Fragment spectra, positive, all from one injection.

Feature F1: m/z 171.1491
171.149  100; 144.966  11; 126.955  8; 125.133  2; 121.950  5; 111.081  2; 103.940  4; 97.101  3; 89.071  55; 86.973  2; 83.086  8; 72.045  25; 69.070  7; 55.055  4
Main product ions: 97.101 C7H13+, 89.071 C3H9N2O+, 83.086 C6H11+, 72.045 C3H6NO+, 69.070 C5H9+, 55.055 C4H7+. C9H19N2O+; most likely C9H18N2O as [M+H]+. No structure assigned. It comes off at 26 s.

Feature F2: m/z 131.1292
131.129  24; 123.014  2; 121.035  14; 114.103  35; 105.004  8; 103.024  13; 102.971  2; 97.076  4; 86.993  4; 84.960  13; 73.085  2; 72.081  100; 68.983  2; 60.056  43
Neutral formula C5H14N4 ([M+H]+); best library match Agmatine, SMILES N=C(N)NCCCCN. A positional isomer or stereoisomer could give the same spectrum. Compound class: Organic nitrogen compounds > Organonitrogen compounds. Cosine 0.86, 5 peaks. It comes off at 45 s.

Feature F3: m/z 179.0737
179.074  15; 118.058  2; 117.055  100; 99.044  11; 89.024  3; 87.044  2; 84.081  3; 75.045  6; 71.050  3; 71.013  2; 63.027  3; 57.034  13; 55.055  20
Assigned ions: 117.055 C5H9O3+, 57.034 C3H5O+, 55.055 C4H7+. C7H14O3S, [M+H]+, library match (level 2). SMILES C[S+](C)CCC(O)CC(=O)[O-]. (Organic acids and derivatives / Hydroxy acids and derivatives). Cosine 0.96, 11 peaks. It comes off at 66 s.

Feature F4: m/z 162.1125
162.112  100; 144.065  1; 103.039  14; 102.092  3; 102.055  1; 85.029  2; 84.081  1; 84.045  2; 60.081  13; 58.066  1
Composition C7H16NO3+; not identified further. It comes off at 66 s.

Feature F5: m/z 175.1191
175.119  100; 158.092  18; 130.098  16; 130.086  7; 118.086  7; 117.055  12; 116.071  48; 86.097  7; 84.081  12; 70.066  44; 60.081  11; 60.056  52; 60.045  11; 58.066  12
[M+H]+ of C6H14N4O2. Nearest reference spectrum Arginine, C(CCNC(=N)N)C(N)C(=O)O; the fit is partial, so an isomer is as likely. (Carboxylic acids and derivatives). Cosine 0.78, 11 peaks. It comes off at 70 s.

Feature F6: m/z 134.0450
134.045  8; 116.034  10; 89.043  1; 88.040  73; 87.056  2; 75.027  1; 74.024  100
[M+H]+ of C4H7NO4: Aspartic acid, NC(CC(=O)O)C(=O)O. Likely class: Carboxylic acids and derivatives. It comes off at 72 s.
Possible structures for C4H7NO4 [M+H]+ (probability): Aspartic acid, NC(CC(=O)O)C(=O)O, p=0.97; not listed, p=0.03

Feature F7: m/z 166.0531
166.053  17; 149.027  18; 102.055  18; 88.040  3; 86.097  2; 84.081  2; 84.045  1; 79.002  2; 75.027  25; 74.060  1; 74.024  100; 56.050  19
Neutral losses: H3N (ammonia) to 149.027. Methionine sulfoxide, C5H11NO3S, [M+H]+, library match (level 2). SMILES CS(=O)CCC(N)C(=O)O. Belongs to Organic acids and derivatives > Carboxylic acids and derivatives. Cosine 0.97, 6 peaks. It comes off at 73 s.

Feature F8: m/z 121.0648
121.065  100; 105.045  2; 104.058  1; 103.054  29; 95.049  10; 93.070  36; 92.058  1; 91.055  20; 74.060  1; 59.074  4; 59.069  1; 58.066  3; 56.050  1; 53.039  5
Composition C8H9O+; not identified further. It comes off at 74 s.

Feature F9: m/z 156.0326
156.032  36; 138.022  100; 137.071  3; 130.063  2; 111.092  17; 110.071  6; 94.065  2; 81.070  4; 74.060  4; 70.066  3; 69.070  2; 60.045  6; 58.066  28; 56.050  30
Putatively Cysteinolic acid (C3H9NO4S, [M+H]+): NC(CO)CS(=O)(=O)O. Compound class: Organic acids and derivatives > Organic sulfonic acids and derivatives. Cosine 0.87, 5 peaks. It comes off at 76 s.

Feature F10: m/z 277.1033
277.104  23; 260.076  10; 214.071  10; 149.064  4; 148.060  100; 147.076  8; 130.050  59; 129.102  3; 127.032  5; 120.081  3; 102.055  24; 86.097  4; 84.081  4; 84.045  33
Neutral losses: C5H7NO3 (pyroglutamic acid) to 148.060. C10H16N2O7, seen as [M+H]+. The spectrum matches .gamma.-Glutamyl-L-glutamic Acid, NC(CCC(=O)NC(CCC(=O)O)C(=O)O)C(=O)O (MSI level 2). (Carboxylic acids and derivatives). It comes off at 78 s.

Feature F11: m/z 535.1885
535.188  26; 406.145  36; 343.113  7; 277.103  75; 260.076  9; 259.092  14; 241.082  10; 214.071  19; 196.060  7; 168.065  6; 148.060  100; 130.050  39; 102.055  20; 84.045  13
C20H31N4O13+; most likely C20H30N4O13 as [M+H]+. No structure assigned. Likely class: Carboxylic acids and derivatives. It comes off at 79 s.
Possible structures for C20H30N4O13 [M+H]+ (probability): NC(CCC(=O)NC(CCC(=O)NC(CCC(=O)NC(CCC(=O)O)C(=O)O)C(=O)O)C(=O)O)C(=O)O (in silico), p=0.15; NC(CCC(=O)NC(CCC(=O)NC(CCC(=O)O)C(=O)NC(CCC(=O)O)C(=O)O)C(=O)O)C(=O)O, p=0.14; NC(CCC(=O)NC(CCC(=O)O)C(=O)NC(CCC(=O)NC(CCC(=O)O)C(=O)O)C(=O)O)C(=O)O, p=0.10; not listed, p=0.61

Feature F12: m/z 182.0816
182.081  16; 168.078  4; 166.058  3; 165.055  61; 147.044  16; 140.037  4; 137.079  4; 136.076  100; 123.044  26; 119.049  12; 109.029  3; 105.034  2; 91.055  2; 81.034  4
Neutral losses: H3N (ammonia) to 165.055, CH2O2 (formic acid (or H2O + CO)) to 136.076. Characteristic ions: 136.076 tyrosine immonium. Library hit: Tyrosine; C9H11NO3; [M+H]+; Oc1ccc(CC(N)C(=O)O)cc1. Compound class: Organic acids and derivatives / Carboxylic acids and derivatives. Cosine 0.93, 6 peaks. It comes off at 80 s.

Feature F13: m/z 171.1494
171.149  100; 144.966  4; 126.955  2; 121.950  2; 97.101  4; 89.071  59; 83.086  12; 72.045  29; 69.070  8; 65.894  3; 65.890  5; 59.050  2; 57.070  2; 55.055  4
C9H19N2O+; most likely C9H18N2O as [M+H]+. No structure assigned. It comes off at 81 s.
Possible structures for C9H18N2O [M+H]+ (probability): 3-Cyclohexyl-1,1-dimethylurea, CN(C)C(=O)NC1CCCCC1, p=0.49; not listed, p=0.51

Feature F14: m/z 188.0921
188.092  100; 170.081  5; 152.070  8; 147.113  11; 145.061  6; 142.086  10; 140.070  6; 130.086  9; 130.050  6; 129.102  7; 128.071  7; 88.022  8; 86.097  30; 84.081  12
Composition C8H14NO4+; not identified further. Possibly formed in the source. It comes off at 81 s.

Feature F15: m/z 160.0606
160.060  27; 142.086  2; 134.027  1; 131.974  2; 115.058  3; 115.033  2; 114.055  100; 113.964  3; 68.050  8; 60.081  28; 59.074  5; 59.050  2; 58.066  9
Fragments: 114.055 C5H8NO2+, 68.050 C4H6N+, 60.081 C3H10N+, 58.066 C3H8N+. C6H10NO4+; most likely C6H9NO4 as [M+H]+. No structure assigned. Likely class: Carboxylic acids and derivatives. It comes off at 82 s.
Possible structures for C6H9NO4 [M+H]+ (probability): O=C(O)C1CCC(C(=O)O)N1, p=0.35; CC1(C(=O)O)CC(C(=O)O)N1 (in silico), p=0.07; not listed, p=0.58

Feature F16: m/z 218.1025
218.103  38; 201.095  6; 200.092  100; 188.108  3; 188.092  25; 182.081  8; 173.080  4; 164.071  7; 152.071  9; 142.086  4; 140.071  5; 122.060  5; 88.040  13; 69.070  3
Assigned ions: 200.092 C9H14NO4+, 188.092 C8H14NO4+, 152.071 C8H10NO2+, 88.040 C3H6NO2+. C9H16NO5+; most likely C9H15NO5 as [M+H]+. No structure assigned. It comes off at 103 s.
Possible structures for C9H15NO5 [M+H]+ (probability): COC1=C(NCO)CC(O)(CO)CC1=O (in silico), p=0.20; O=C1CCC2(CO)C(O)C(O)C(O)CN12, p=0.05; not listed, p=0.75

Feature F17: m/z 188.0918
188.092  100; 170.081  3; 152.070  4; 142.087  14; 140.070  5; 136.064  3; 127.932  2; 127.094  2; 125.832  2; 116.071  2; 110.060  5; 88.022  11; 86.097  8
Composition C8H14NO4+; not identified further. Possibly formed in the source. It comes off at 105 s.

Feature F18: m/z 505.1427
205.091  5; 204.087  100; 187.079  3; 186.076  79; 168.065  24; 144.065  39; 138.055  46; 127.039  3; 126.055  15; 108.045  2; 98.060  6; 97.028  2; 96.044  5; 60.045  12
Composition C16H30N2O14P+; not identified further. Likely class: Organooxygen compounds. It comes off at 114 s.

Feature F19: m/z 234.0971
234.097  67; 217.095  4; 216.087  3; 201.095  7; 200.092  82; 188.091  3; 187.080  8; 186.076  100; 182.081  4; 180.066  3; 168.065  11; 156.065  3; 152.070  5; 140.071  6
Fragment formulas: 186.076 C8H12NO4+, 168.065 C8H10NO3+. C9H16NO6+; most likely C9H15NO6 as [M+H]+. No structure assigned. It comes off at 143 s.

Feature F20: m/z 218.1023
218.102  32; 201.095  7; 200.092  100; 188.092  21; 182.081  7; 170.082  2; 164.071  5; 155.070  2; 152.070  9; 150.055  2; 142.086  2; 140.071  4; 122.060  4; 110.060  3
C9H16NO5+; most likely C9H15NO5 as [M+H]+. No structure assigned. It comes off at 143 s.
Possible structures for C9H15NO5 [M+H]+ (probability): COC1=C(NCO)CC(O)(CO)CC1=O (in silico), p=0.20; O=C1CCC2(CO)C(O)C(O)C(O)CN12, p=0.05; not listed, p=0.75

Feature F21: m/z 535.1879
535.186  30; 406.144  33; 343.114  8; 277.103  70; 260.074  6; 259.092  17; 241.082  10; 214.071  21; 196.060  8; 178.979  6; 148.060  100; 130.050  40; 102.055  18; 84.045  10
C20H31N4O13+; most likely C20H30N4O13 as [M+H]+. No structure assigned. Likely class: Carboxylic acids and derivatives. It comes off at 158 s.
Possible structures for C20H30N4O13 [M+H]+ (probability): NC(CCC(=O)NC(CCC(=O)NC(CCC(=O)NC(CCC(=O)O)C(=O)O)C(=O)O)C(=O)O)C(=O)O (in silico), p=0.15; NC(CCC(=O)NC(CCC(=O)NC(CCC(=O)O)C(=O)NC(CCC(=O)O)C(=O)O)C(=O)O)C(=O)O, p=0.14; NC(CCC(=O)NC(CCC(=O)O)C(=O)NC(CCC(=O)NC(CCC(=O)O)C(=O)O)C(=O)O)C(=O)O, p=0.10; not listed, p=0.61

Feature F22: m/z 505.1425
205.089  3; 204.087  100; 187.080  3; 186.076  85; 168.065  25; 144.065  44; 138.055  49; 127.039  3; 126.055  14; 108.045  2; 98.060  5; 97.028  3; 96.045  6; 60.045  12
Peaks explained: 204.087 C8H14NO5+, 186.076 C8H12NO4+. Composition C16H30N2O14P+; not identified further. Likely class: Organooxygen compounds. It comes off at 159 s.

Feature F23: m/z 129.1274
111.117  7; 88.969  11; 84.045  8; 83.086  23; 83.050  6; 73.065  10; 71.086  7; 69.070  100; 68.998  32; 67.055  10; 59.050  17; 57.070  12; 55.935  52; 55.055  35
Peaks explained: 83.086 C6H11+, 69.070 C5H9+, 59.050 C3H7O+, 55.055 C4H7+. C8H17O+; most likely C8H16O as [M+H]+. No structure assigned. It comes off at 164 s.
Possible structures for C8H16O [M+H]+ (probability): 1-Octen-3-ol, C=CC(O)CCCCC, p=0.09; 2,5-dimethylhexanal, CC(C)CCC(C)C=O, p=0.04; 2-methylheptanal, CCCCCC(C)C=O, p=0.03; not listed, p=0.84

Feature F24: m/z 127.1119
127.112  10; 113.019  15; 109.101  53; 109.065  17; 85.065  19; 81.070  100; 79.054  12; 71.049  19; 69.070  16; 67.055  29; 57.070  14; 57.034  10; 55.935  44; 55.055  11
C8H15O+; most likely C8H14O as [M+H]+. No structure assigned. It comes off at 197 s.

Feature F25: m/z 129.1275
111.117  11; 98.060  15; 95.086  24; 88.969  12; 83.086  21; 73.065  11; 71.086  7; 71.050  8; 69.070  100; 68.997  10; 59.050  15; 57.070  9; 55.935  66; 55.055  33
C8H17O+; most likely C8H16O as [M+H]+. No structure assigned. It comes off at 219 s.
Possible structures for C8H16O [M+H]+ (probability): 1-Octen-3-ol, C=CC(O)CCCCC, p=0.09; 2,5-dimethylhexanal, CC(C)CCC(C)C=O, p=0.04; 2-methylheptanal, CCCCCC(C)C=O, p=0.03; not listed, p=0.84

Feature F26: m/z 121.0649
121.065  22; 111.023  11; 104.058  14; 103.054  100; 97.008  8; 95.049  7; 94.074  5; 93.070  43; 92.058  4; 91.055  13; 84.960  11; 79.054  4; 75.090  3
Composition C8H9O+; not identified further. It comes off at 234 s.

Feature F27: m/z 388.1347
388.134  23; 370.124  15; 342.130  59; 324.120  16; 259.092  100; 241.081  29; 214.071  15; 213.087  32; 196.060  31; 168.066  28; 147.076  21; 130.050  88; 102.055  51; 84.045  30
Main product ions: 342.130 C14H20N3O7+, 259.092 C10H15N2O6+, 130.050 C5H8NO3+, 102.055 C4H8NO2+. Composition C15H22N3O9+; not identified further. Likely class: Carboxylic acids and derivatives. It comes off at 269 s.

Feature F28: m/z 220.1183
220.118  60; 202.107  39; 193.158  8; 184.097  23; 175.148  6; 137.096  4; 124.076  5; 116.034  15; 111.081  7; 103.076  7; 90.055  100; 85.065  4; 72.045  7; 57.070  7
C9H17NO5, seen as [M+H]+. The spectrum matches pantothenic acid, CC(C)(CO)C(O)C(=O)NCCC(=O)O (MSI level 2). Class: Organic oxygen compounds > Organooxygen compounds. It comes off at 419 s.

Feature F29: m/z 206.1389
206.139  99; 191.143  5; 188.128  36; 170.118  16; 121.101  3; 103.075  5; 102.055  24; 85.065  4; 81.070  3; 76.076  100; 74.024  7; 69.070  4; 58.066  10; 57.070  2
The precursor loses H2O (water) to 188.128, H4O2 (two waters) to 170.118. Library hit: Dexpanthenol; C9H19NO4; [M+H]+; CC(C)(CO)C(O)C(=O)NCCCO. (Lipids and lipid-like molecules > Fatty Acyls). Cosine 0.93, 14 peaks. It comes off at 427 s.

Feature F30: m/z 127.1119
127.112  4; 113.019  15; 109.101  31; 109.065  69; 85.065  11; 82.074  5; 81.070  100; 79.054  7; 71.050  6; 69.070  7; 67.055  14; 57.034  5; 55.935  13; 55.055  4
C8H15O+; most likely C8H14O as [M+H]+. No structure assigned. It comes off at 447 s.

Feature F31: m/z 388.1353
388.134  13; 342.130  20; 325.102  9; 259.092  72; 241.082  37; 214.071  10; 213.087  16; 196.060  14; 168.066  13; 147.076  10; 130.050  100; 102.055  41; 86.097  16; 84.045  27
Composition C15H22N3O9+; not identified further. Likely class: Carboxylic acids and derivatives. It comes off at 450 s.

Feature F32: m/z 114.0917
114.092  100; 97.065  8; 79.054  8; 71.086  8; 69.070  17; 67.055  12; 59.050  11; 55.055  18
Composition C6H12NO+; not identified further. It comes off at 459 s.

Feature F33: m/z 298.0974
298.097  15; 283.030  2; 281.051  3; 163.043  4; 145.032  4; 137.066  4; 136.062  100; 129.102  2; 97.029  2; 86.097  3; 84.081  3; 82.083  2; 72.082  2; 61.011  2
Diagnostic: 136.062 protonated adenine. C11H15N5O3S, seen as [M+H]+. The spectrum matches 5'-methylthioadenosine, CSCC1OC(n2cnc3c(N)ncnc32)C(O)C1O (MSI level 2). Class: Nucleosides, nucleotides, and analogues / 5-deoxyribonucleosides. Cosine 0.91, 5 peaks. It comes off at 471 s.

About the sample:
Species: Pavona decussata
Acquired on: ThermoTM Q-ExactiveTM mass spectrometer
Preparation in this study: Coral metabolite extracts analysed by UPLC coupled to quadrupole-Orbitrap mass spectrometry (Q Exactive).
Material: coral
Title: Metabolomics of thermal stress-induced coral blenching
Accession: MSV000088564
